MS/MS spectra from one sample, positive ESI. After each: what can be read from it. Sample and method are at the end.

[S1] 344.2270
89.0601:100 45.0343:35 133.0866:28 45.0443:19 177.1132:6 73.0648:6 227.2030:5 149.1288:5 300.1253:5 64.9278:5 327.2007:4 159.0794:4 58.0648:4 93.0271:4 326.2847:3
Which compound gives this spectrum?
C14H30O8, seen as [M+NH4]+; assigned to heptaethylene glycol, OCCOCCOCCOCCOCCOCCOCCO.
Peak assignments: m/z 45.0343 C2H5O+; m/z 73.0648 C4H9O+; m/z 89.0601 C4H9O2+ (piece *CCOCCO); m/z 133.0866 C6H13O3+ (piece *CCOCCOCCO); m/z 177.1132 C8H17O4+ (piece *CCOCCOCCOCCO); m/z 327.2007 C14H31O8+ (NH3 lost)
Candidates for C14H30O8 [M+NH4]+, with the chance of each: heptaethylene glycol, OCCOCCOCCOCCOCCOCCOCCO (0.94); other (0.06)

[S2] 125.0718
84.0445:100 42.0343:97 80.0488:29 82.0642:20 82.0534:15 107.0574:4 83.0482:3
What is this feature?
Ion formula C6H9N2O+; adduct and structure open.
Peak assignments: m/z 42.0343 C2H4N+ (C4H5NO lost); m/z 80.0488 C5H6N+ (CH3NO lost); m/z 82.0642 C5H8N+ (HNCO lost); m/z 84.0445 C4H6NO+ (C2H3N lost)

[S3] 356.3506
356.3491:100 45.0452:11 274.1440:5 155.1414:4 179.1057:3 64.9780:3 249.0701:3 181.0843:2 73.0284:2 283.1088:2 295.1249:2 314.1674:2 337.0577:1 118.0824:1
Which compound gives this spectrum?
No confident match or formula.

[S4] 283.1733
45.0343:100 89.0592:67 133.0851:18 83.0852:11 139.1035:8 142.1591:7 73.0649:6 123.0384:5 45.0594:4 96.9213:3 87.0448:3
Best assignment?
C12H26O7, seen as [M+H]+; assigned to Hexaethylene glycol, OCCOCCOCCOCCOCCOCCO. Likely class: Organooxygen compounds.
Peak assignments: m/z 45.0343 C2H5O+; m/z 73.0649 C4H9O+; m/z 83.0852 C6H11+; m/z 89.0592 C4H9O2+ (piece *CCOCCO); m/z 133.0851 C6H13O3+ (piece *CCOCCOCCO)
Candidates for C12H26O7 [M+H]+, with the chance of each: Hexaethylene glycol, OCCOCCOCCOCCOCCOCCO (0.94); other (0.06)

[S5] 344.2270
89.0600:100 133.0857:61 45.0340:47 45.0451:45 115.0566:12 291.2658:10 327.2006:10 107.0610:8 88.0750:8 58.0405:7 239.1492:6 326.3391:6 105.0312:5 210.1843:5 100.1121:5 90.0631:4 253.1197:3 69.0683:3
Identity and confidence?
C14H30O8, seen as [M+NH4]+; assigned to heptaethylene glycol, OCCOCCOCCOCCOCCOCCOCCO.
Peak assignments: m/z 45.0340 C2H5O+; m/z 89.0600 C4H9O2+ (piece *CCOCCO); m/z 133.0857 C6H13O3+ (piece *CCOCCOCCO); m/z 210.1843 C13H24NO+; m/z 239.1492 C10H23O6+ (piece *OCCOCCOCCOCCOCCO); m/z 327.2006 C14H31O8+ (NH3 lost)
Candidates for C14H30O8 [M+NH4]+, with the chance of each: heptaethylene glycol, OCCOCCOCCOCCOCCOCCOCCO (0.94); other (0.06)

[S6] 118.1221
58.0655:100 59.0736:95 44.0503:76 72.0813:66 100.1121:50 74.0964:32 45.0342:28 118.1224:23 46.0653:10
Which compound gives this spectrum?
Formula C6H15NO, ion [M+H]+. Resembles N,N-Diethylethanolamine (CCN(CC)CCO) but not peak for peak; possibly an isomer.
Peak assignments: m/z 44.0503 C2H6N+ (C4H10O lost); m/z 45.0342 C2H5O+ (C4H11N lost); m/z 46.0653 C2H8N+ (C4H8O lost); m/z 58.0655 C3H8N+ (C3H8O lost); m/z 72.0813 C4H10N+ (C2H6O lost); m/z 74.0964 C4H12N+ (C2H4O lost); m/z 100.1121 C6H14N+ (H2O lost); m/z 118.1224 precursor

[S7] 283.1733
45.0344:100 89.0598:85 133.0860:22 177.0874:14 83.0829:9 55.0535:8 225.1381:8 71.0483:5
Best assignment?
C12H26O7, seen as [M+H]+; assigned to Hexaethylene glycol, OCCOCCOCCOCCOCCOCCO.
Peak assignments: m/z 45.0344 C2H5O+; m/z 55.0535 C4H7+; m/z 71.0483 C4H7O+; m/z 89.0598 C4H9O2+ (piece *CCOCCO); m/z 133.0860 C6H13O3+ (piece *CCOCCOCCO)
Candidates for C12H26O7 [M+H]+, with the chance of each: Hexaethylene glycol, OCCOCCOCCOCCOCCOCCO (0.95); other (0.05)

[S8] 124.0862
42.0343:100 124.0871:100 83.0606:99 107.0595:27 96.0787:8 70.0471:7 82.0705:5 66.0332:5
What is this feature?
Ion formula C6H10N3+; adduct and structure open.
Peak assignments: m/z 42.0343 C2H4N+ (C4H6N2 lost); m/z 66.0332 C4H4N+ (C2H6N2 lost); m/z 83.0606 C4H7N2+ (C2H3N lost); m/z 107.0595 C6H7N2+ (NH3 lost); m/z 124.0871 precursor

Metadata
Source: Homo sapiens
Acquired on: 6545 Q-TOF LC/MS
Title: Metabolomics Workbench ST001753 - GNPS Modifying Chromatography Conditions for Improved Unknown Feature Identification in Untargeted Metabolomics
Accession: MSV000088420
